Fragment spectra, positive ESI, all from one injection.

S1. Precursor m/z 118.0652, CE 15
118.0653 100 C8H8N+ (precursor)
91.0544 4 C7H7+ (HCN lost)
116.0577 1
Annotation: Ion formula C8H8N+; adduct and structure open. Confidence 1.00.

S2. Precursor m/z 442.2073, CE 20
442.2071 100 C21H32NO9+ (precursor)
58.0653 65 C3H8N+
266.1752 28 C15H24NO3+
424.1970 9 C21H30NO8+ (H2O lost)
265.9934 7
266.0103 6
293.9905 5
382.0064 5
383.0052 5
336.0390 4
Annotation: Ion C21H32NO9+, likely [M+H]+ of C21H31NO9; structure open. Class: Organooxygen compounds. Confidence 0.96.

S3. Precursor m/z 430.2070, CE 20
180.1021 100 C10H14NO2+
430.2076 70 C20H32NO9+ (precursor)
412.1969 66 C20H30NO8+ (H2O lost)
356.1343 66 C16H22NO8+ (C4H10O lost)
236.1647 27 C14H22NO2+
254.0517 9 C7H12NO9+
133.0650 7 C9H9O+
267.9918 4
98.9843 3
254.1752 3
Annotation: Precursor ion composition C20H32NO9+; no structure assigned.

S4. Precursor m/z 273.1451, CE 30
185.1289 100 C9H17N2O2+ (C3H4O3 lost)
167.1183 56 C9H15N2O+
84.0811 38 C5H10N+
126.0917 21 C7H12NO+
227.1395 19 C11H19N2O3+ (CH2O2 lost)
232.0088 19
231.1344 12 C10H19N2O4+ (C2H2O lost)
168.9951 9
132.9698 7
209.1288 6 C11H17N2O2+ (CH2O2 + H2O lost)
Annotation: Ion C12H21N2O5+, likely [M+H]+ of C12H20N2O5; structure open. Class: Carboxylic acids and derivatives. Confidence 0.84.
Possible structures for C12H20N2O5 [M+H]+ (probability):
- 2-acetamido-6-(4-hydroxy-2-oxopyrrolidin-1-yl)hexanoic acid, CC(=O)NC(CCCCN1CC(O)CC1=O)C(=O)O: 0.50
- none of these: 0.50

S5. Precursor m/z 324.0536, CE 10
324.0535 100 C14H14NO6S+ (precursor)
244.0967 13 C14H14NO3+ (SO3 lost)
116.0703 11
215.0226 6
310.0374 3
209.0917 3
300.9701 2
197.0123 2 C5H9O6S+
181.0968 1
171.0325 1
Annotation: Ion formula C14H14NO6S+; adduct and structure open. Another ion of the same compound would help confirm this. Confidence 0.97.

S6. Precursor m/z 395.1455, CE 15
395.1453 100 C18H23N2O8+ (precursor)
219.1131 75 C12H15N2O2+
Annotation: Ion formula C18H23N2O8+; adduct and structure open. Confidence 0.90.

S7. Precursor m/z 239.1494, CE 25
89.0601 100 C4H9O2+
216.0548 25
133.0863 23 C6H13O3+
172.0367 16
234.0653 12
195.0137 10
171.0332 10
190.0476 9
190.0755 9
170.0494 9
Annotation: Ion C10H23O6+, likely [M+H]+ of C10H22O6; structure open. Confidence 0.91.
Possible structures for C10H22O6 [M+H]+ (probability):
- pentaethylene glycol, OCCOCCOCCOCCOCCO: 0.43
- none of these: 0.57

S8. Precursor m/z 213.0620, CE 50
58.0289 100 C2H4NO+
128.0456 13 C4H6N3O2+ (C3H3NO2 lost)
85.0398 12 C3H5N2O+
70.0653 9 C4H8N+
67.0292 9 C3H3N2+
142.0612 9 C5H8N3O2+ (C2HNO2 lost)
57.0449 9 C2H5N2+
170.0797 7
56.9649 4
110.0601 4 C6H8NO+
Annotation: Ion C7H9N4O4+, likely [M+H]+ of C7H8N4O4; structure open. Confidence 0.84.

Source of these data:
Source given for the study: Homo sapiens
Data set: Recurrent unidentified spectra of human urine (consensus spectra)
